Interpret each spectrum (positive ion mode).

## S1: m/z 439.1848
70.066 34% <C4H8N+>
72.081 14% <C4H10N+>
74.060 3% <C3H8NO+>
84.044 5% <C4H6NO+>
84.081 10% <C5H10N+>
86.097 31% <C5H12N+>
110.072 6%
116.071 8% <C5H10NO2+>
120.081 9% <C8H10N+>
129.103 5% <C6H13N2O+>
130.050 4% <C5H8NO3+>
133.065 23% <C9H9O+>
136.076 5% <C8H10NO+>
139.039 4% <C7H7O3+>
147.044 5% <C9H7O2+>
197.129 4% <C10H17N2O2+>
205.050 4% <C11H9O4+>
206.118 5% <C12H16NO2+>
208.097 11% <C11H14NO3+>
213.124 23% <C10H17N2O3+>
271.096 5% <C16H15O4+>
439.184 100% <C22H28N2NaO6+ (precursor)>
Result: Ion C22H28N2NaO6+, likely [M+Na]+ of C22H28N2O6; structure open. Another ion of the same compound would help confirm this. It comes off at 2.6 min.

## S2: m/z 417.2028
70.065 6% <C4H8N+>
72.081 54% <C4H10N+>
86.097 22% <C5H12N+>
123.044 25% <C7H7O2+>
165.055 21% <C9H9O3+>
235.144 5% <C13H19N2O2+>
236.128 100% <C13H18NO3+>
237.132 12%
253.155 72% <C13H21N2O3+>
254.158 9%
417.202 22% <C22H29N2O6+ (precursor)>
Result: Ion C22H29N2O6+, likely [M+H]+ of C22H28N2O6; structure open. Class: Phenols. It comes off at 2.6 min.
Possible structures for C22H28N2O6 [M+H]+ (probability): 0.20 O=C(CCc1ccc(O)c(O)c1)NCCCCNC(=O)CCc1ccc(O)c(O)c1 (in silico); 0.04 O=C(CCc1ccc(O)cc1O)NCCCCNC(=O)CCc1ccc(O)cc1O; 0.76 none of these

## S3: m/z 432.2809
70.065 24%
72.081 28%
84.045 7%
84.081 16%
86.097 47%
88.039 9%
89.060 100% <C4H9O2+>
120.081 13%
129.103 11%
133.086 62% <C6H13O3+>
134.090 5%
136.076 7%
159.092 7%
177.112 11% <C8H17O4+>
182.129 10%
183.113 11%
187.145 6%
188.071 17% <C11H10NO2+>
200.140 7%
205.098 9%
210.124 6%
415.255 12% <C18H39O10+ loss of NH3>
Result: Composition C18H42NO10+; not identified further. Class: Organooxygen compounds. It comes off at 2.5 min.

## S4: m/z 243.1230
72.081 5%
86.097 17%
91.054 6% <C7H7+>
107.086 5% <C8H11+>
117.070 5% <C9H9+>
119.086 66% <C9H11+>
120.089 8%
125.060 5% <C7H9O2+>
133.102 22% <C10H13+>
137.097 20% <C9H13O+>
147.081 8% <C10H11O+ loss of C2H8O4>
149.096 7% <C10H13O+ loss of C2H6O4>
161.096 35% <C11H13O+ loss of CH6O4>
162.099 6%
163.112 5% <C11H15O+ loss of CH4O4>
165.091 55% <C10H13O2+ loss of C2H6O3>
166.095 8%
179.107 100% <C11H15O2+ loss of CH2O2 + H2O>
180.110 13%
189.092 16% <C12H13O2+ loss of 3 H2O>
207.102 20% <C12H15O3+ loss of 2 H2O>
225.112 10% <C12H17O4+ loss of H2O>
Result: C12H19O5+ fits the precursor and fragments; [M+H]+ of C12H18O5. Structure not assigned. It comes off at 2.7 min.

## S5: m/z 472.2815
72.081 98% <C4H10N+>
86.097 8% <C5H12N+>
107.049 14% <C7H7O+>
112.112 8% <C7H14N+>
137.060 21% <C8H9O2+>
149.060 5% <C9H9O2+>
179.071 8% <C10H11O3+>
205.134 17% <C12H17N2O+>
206.118 100% <C12H16NO2+>
207.121 13%
220.133 6% <C13H18NO2+>
235.144 15% <C13H19N2O2+>
236.128 74% <C13H18NO3+>
237.132 11%
250.144 7% <C14H20NO3+>
276.207 7% <C16H26N3O+>
277.191 7% <C16H25N2O2+>
294.218 6% <C16H28N3O2+>
306.218 6% <C17H28N3O2+>
307.202 6% <C17H27N2O3+>
455.254 7% <C26H35N2O5+ loss of NH3>
472.281 57% <C26H38N3O5+ (precursor)>
Result: Ion C26H38N3O5+, likely [M+H]+ of C26H37N3O5; structure open. It comes off at 2.7 min.
Possible structures for C26H37N3O5 [M+H]+ (probability): 0.12 COc1cc(CCC(=O)NCCCN(CCCCN)C(=O)CCc2ccc(O)cc2)ccc1O (in silico); 0.05 COc1cc(CCC(=O)N(CCCCN)CCCNC(=O)CCc2ccc(O)cc2)ccc1O (in silico); 0.83 none of these

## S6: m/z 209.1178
69.070 12% <C5H9+>
71.049 17% <C4H7O+>
79.054 15% <C6H7+>
91.054 10% <C7H7+>
93.070 30% <C7H9+>
105.070 18% <C8H9+>
107.049 9% <C7H7O+>
107.086 34% <C8H11+>
121.065 28% <C8H9O+ loss of C4H8O2>
121.101 22% <C9H13+ loss of C3H4O3>
124.076 14%
131.086 100% <C10H11+ loss of C2H6O3>
132.089 10%
133.102 24% <C10H13+ loss of C2H4O3>
145.102 36% <C11H13+ loss of CH2O2 + H2O>
149.096 73% <C10H13O+ loss of C2H4O2>
151.112 16% <C10H15O+ loss of C2H2O2>
153.055 10% <C8H9O3+ loss of C4H8>
162.059 11%
163.112 28% <C11H15O+ loss of CH2O2>
191.107 29% <C12H15O2+ loss of H2O>
209.118 46% <C12H17O3+ (precursor)>
Result: Composition C12H17O3+; not identified further. It comes off at 2.5 min.

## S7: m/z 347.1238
74.060 12% <C3H8NO+>
86.097 100% <C5H12N+>
107.049 26% <C7H7O+>
132.102 12%
136.076 18% <C8H10NO+>
138.055 18% <C7H8NO2+>
142.123 17%
143.118 19%
152.071 36% <C8H10NO2+>
164.070 12% <C9H10NO2+>
181.050 12% <C9H9O4+>
182.082 25% <C9H12NO3+>
187.145 40%
198.077 32% <C9H12NO4+>
215.139 27%
226.086 15% <C14H12NO2+>
233.150 15%
241.097 18% <C14H13N2O2+>
268.098 11% <C16H14NO3+ loss of CH5NO3>
287.103 25% <C15H15N2O4+ loss of C2H4O2>
301.119 22% <C16H17N2O4+ loss of CH2O2>
347.124 92% <C17H19N2O6+ (precursor)>
Result: Ion formula probably C17H19N2O6+. It comes off at 2.6 min.

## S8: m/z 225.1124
91.054 13% <C7H7+>
100.112 7%
105.070 8% <C8H9+>
107.086 8% <C8H11+>
117.070 7% <C9H9+>
119.086 100% <C9H11+>
120.089 9%
125.060 6% <C7H9O2+>
133.102 24% <C10H13+ loss of C2H4O4>
137.097 32% <C9H13O+ loss of C3H4O3>
147.081 10% <C10H11O+ loss of C2H6O3>
149.096 8% <C10H13O+ loss of C2H4O3>
161.096 41% <C11H13O+ loss of CH2O2 + H2O>
165.091 34% <C10H13O2+ loss of C2H4O2>
167.071 7% <C9H11O3+ loss of C3H6O>
167.107 6% <C10H15O2+ loss of C2H2O2>
179.107 45% <C11H15O2+ loss of CH2O2>
180.102 6%
180.110 7%
189.092 12% <C12H13O2+ loss of 2 H2O>
207.102 5% <C12H15O3+ loss of H2O>
225.112 5% <C12H17O4+ (precursor)>
Result: Ion C12H17O4+, likely [M+H]+ of C12H16O4; structure open. It comes off at 2.6 min.

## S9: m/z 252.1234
71.049 5% <C4H7O+>
119.049 5% <C8H7O+>
120.081 7% <C8H10N+ phenylalanine immonium>
123.044 7% <C7H7O2+>
136.076 100% <C8H10NO+ tyrosine immonium>
137.079 9%
147.044 5% <C9H7O2+>
165.055 42% <C9H9O3+ loss of C4H9NO>
166.058 4%
182.082 59% <C9H12NO3+ loss of C4H6O>
183.085 6%
206.082 7%
206.118 7% <C12H16NO2+ loss of CH2O2>
Result: C13H17NO4, seen as [M+H]+. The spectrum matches Tyr-C4:0, C(=O)(O)C(Cc1ccc(O)cc1)NC(=O)CCC (MSI level 2). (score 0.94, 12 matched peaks). It comes off at 2.5 min.

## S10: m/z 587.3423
70.066 23% <C4H8N+>
72.081 41% <C4H10N+>
84.045 49% <C4H6NO+>
84.081 9% <C5H10N+>
86.097 45% <C5H12N+>
101.071 100% <C4H9N2O+>
102.055 10% <C4H8NO2+>
118.087 25% <C5H12NO2+>
120.081 7% <C8H10N+>
129.066 11% <C5H9N2O2+>
129.103 10% <C6H13N2O+>
183.113 50% <C9H15N2O2+>
196.145 8% <C10H18N3O+>
197.129 12% <C10H17N2O2+>
201.124 31% <C9H17N2O3+>
211.108 19% <C10H15N2O3+>
214.155 9% <C10H20N3O2+>
228.134 9% <C10H18N3O3+>
339.167 38%
340.170 8%
341.219 13% <C16H29N4O4+>
357.177 23% <C15H25N4O6+>
Result: Ion C26H47N6O9+, likely [M+H]+ of C26H46N6O9; structure open. Class: Carboxylic acids and derivatives. It comes off at 2.7 min.

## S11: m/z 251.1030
70.065 4% <C4H8N+>
72.081 4% <C4H10N+>
84.081 3% <C5H10N+>
86.097 8%
107.049 4% <C7H7O+>
120.081 4% <C8H10N+>
144.081 5% <C10H10N+>
163.087 7% <C9H11N2O+ loss of C3H4O3>
179.070 3% <C10H11O3+ loss of C2H4N2O>
180.102 3% <C10H14NO2+ loss of C2HNO2>
205.098 9% <C11H13N2O2+ loss of CH2O2>
207.077 31% <C10H11N2O3+ loss of C2H4O>
208.080 4%
209.092 22% <C10H13N2O3+ loss of C2H2O>
210.096 3%
218.069 3%
233.092 46% <C12H13N2O3+ loss of H2O>
233.116 6%
234.095 5%
237.087 65% <C11H13N2O4+ loss of CH2>
238.091 5%
251.103 100% <C12H15N2O4+ (precursor)>
Result: Composition C12H15N2O4+; not identified further. It comes off at 2.5 min.

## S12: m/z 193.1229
81.070 8% <C6H9+>
89.060 21%
91.054 13% <C7H7+>
93.070 13% <C7H9+>
105.070 20% <C8H9+ loss of C4H8O2>
119.050 16% <C8H7O+ loss of C4H10O>
119.086 8% <C9H11+ loss of C3H6O2>
131.086 11% <C10H11+ loss of C2H6O2>
133.065 13% <C9H9O+ loss of C3H8O>
133.102 100% <C10H13+ loss of C2H4O2>
134.105 12%
135.045 15% <C8H7O2+ loss of C4H10>
135.117 11% <C10H15+ loss of C2H2O2>
137.108 39%
146.060 68%
147.064 27%
147.117 16% <C11H15+ loss of CH2O2>
149.060 9% <C9H9O2+ loss of C3H8>
161.060 12%
170.973 11%
175.112 11% <C12H15O+ loss of H2O>
193.123 19% <C12H17O2+ (precursor)>
Result: Composition C12H17O2+; not identified further. It comes off at 2.6 min.

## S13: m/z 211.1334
67.055 5% <C5H7+>
69.070 14% <C5H9+>
81.070 7% <C6H9+>
91.054 11% <C7H7+>
93.070 14% <C7H9+>
105.070 14% <C8H9+>
107.086 7% <C8H11+>
109.065 10% <C7H9O+>
119.086 5% <C9H11+ loss of C3H8O3>
131.086 7% <C10H11+ loss of C2H8O3>
133.102 100% <C10H13+ loss of C2H6O3>
134.105 10%
137.060 7% <C8H9O2+ loss of C4H10O>
147.117 23% <C11H15+ loss of CH2O2 + H2O>
151.076 5% <C9H11O2+ loss of C3H8O>
151.112 56% <C10H15O+ loss of C2H4O2>
152.115 6%
155.070 19% <C8H11O3+ loss of C4H8>
175.112 12% <C12H15O+ loss of 2 H2O>
193.014 8%
193.123 25% <C12H17O2+ loss of H2O>
211.133 25% <C12H19O3+ (precursor)>
Result: Neutral formula C12H18O3 ([M+H]+); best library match Jasmonic acid, SMILES CCC=CCC1C(=O)CCC1CC(=O)O. Class: Lipids and lipid-like molecules / Fatty Acyls. It comes off at 2.5 min.

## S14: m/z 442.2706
72.081 51% <C4H10N+>
107.049 14% <C7H7O+>
149.060 5% <C9H9O2+>
205.134 18% <C12H17N2O+>
206.118 100% <C12H16NO2+>
207.121 13%
220.133 8% <C13H18NO2+>
276.207 7% <C16H26N3O+>
277.191 7% <C16H25N2O2+>
294.218 6% <C16H28N3O2+>
425.243 5% <C25H33N2O4+ loss of NH3>
442.270 42% <C25H36N3O4+ (precursor)>
Result: Ion C25H36N3O4+, likely [M+H]+ of C25H35N3O4; structure open. Class: Phenols. It comes off at 2.6 min.
Possible structures for C25H35N3O4 [M+H]+ (probability): 0.17 NCCCCN(CCCNC(=O)CCc1ccc(O)cc1)C(=O)CCc1ccc(O)cc1 (in silico); 0.03 O=C(CCc1ccc(O)cc1)NCCCCNCCCNC(=O)CCc1ccc(O)cc1 (in silico); 0.80 none of these

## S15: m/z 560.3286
69.034 13% <C4H5O+>
70.065 18%
73.029 5% <C3H5O2+>
83.049 10% <C5H7O+>
86.097 26%
87.044 38% <C4H7O2+>
89.060 100% <C4H9O2+>
90.063 4%
99.044 35% <C5H7O2+>
111.044 19% <C6H7O2+>
120.081 4%
125.060 9% <C7H9O2+>
129.103 4%
131.071 6% <C6H11O3+>
133.086 48% <C6H13O3+>
137.060 5% <C8H9O2+>
155.071 21% <C8H11O3+>
173.081 7% <C8H13O4+>
177.112 8% <C8H17O4+>
215.139 21%
312.192 15%
543.302 4% <C24H47O13+ loss of NH3>
Result: Composition C24H50NO13+; not identified further. It comes off at 2.6 min.

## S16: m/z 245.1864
55.055 5% <C4H7+>
72.081 100% <C4H10N+>
73.084 4%
86.097 69% <C5H12N+>
93.070 6% <C7H9+>
132.102 17% <C6H14NO2+>
146.118 60% <C7H16NO2+ loss of C5H9NO>
147.121 5%
185.165 5% <C10H21N2O+ loss of C2H4O2>
211.060 6%
245.186 8% <C12H25N2O3+ (precursor)>
Result: Ion C12H25N2O3+, likely [M+H]+ of C12H24N2O3; structure open. It comes off at 2.5 min.

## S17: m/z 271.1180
57.034 5% <C3H5O+>
72.081 5%
137.060 100% <C8H9O2+>
138.063 8%
175.076 4% <C11H11O2+ loss of C2H8O4>
179.071 17% <C10H11O3+ loss of C3H8O3>
248.023 8%
266.034 6%
Result: Ion C13H19O6+, likely [M+H]+ of C13H18O6; structure open. It comes off at 2.5 min.
Possible structures for C13H18O6 [M+H]+ (probability): 0.10 COc1cc(CCC(=O)OCC(O)CO)ccc1O (in silico); 0.03 COc1ccc(CCC(=O)OCC(O)CO)cc1O (in silico); 0.03 COc1cc(CCC(=O)OC(CO)CO)ccc1O (in silico); 0.84 none of these

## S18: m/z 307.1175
70.065 7%
84.081 4%
86.097 8%
120.081 6%
131.049 9% <C9H7O+>
137.060 36% <C8H9O2+>
139.039 100% <C7H7O3+>
140.043 7%
153.055 4% <C8H9O3+>
163.075 11% <C10H11O2+>
163.123 15%
181.072 11%
289.107 7% <C16H17O5+ loss of H2O>
Result: Ion C16H19O6+, likely [M+H]+ of C16H18O6; structure open. Class: Linear 1,3-diarylpropanoids. It comes off at 2.4 min.
Possible structures for C16H18O6 [M+H]+ (probability): 0.19 COc1cc(CC(O)Cc2c(O)cc(O)cc2O)ccc1O (in silico); 0.81 none of these

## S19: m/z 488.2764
70.066 6% <C4H8N+>
72.081 100% <C4H10N+>
73.084 5%
84.081 6% <C5H10N+>
86.097 18% <C5H12N+>
112.112 7% <C7H14N+>
123.044 8% <C7H7O2+>
137.060 21% <C8H9O2+>
165.055 13% <C9H9O3+>
179.071 6% <C10H11O3+>
221.129 19% <C12H17N2O2+>
222.113 94% <C12H16NO3+>
223.116 11%
235.144 15% <C13H19N2O2+>
236.128 65% <C13H18NO3+>
237.132 10%
250.144 7% <C14H20NO3+>
292.202 6% <C16H26N3O2+>
293.187 9% <C16H25N2O3+>
307.202 5% <C17H27N2O3+>
310.213 6% <C16H28N3O3+>
488.276 44% <C26H38N3O6+ (precursor)>
Result: Composition C26H38N3O6+; not identified further. Class: Phenols. It comes off at 2.5 min.

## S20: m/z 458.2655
72.081 95% <C4H10N+>
86.097 5% <C5H12N+>
107.049 11% <C7H7O+>
112.112 7% <C7H14N+>
123.044 9% <C7H7O2+>
149.060 5% <C9H9O2+>
165.055 12% <C9H9O3+>
205.134 13% <C12H17N2O+>
206.118 70% <C12H16NO2+>
207.121 9%
220.133 7% <C13H18NO2+>
221.129 19% <C12H17N2O2+>
222.113 100% <C12H16NO3+>
223.116 14%
236.128 4% <C13H18NO3+>
276.207 5% <C16H26N3O+>
277.191 7% <C16H25N2O2+>
292.202 7% <C16H26N3O2+>
293.186 8% <C16H25N2O3+>
310.213 5% <C16H28N3O3+>
441.239 6% <C25H33N2O5+ loss of NH3>
458.265 59% <C25H36N3O5+ (precursor)>
Result: Ion C25H36N3O5+, likely [M+H]+ of C25H35N3O5; structure open. Class: Phenols. It comes off at 2.5 min.
Possible structures for C25H35N3O5 [M+H]+ (probability): 0.10 NCCCCN(CCCNC(=O)CCc1ccc(O)cc1)C(=O)CCc1ccc(O)c(O)c1 (in silico); 0.06 NCCCCN(CCCNC(=O)CCc1ccc(O)c(O)c1)C(=O)CCc1ccc(O)cc1 (in silico); 0.84 none of these

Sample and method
Source: Homo sapiens
Acquired on: Q Exactive
Preparation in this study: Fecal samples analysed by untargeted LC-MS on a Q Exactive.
Material: feces
Clinical group: inflammatory bowel disease
Dataset: IBD Stool Samples Metabolomics
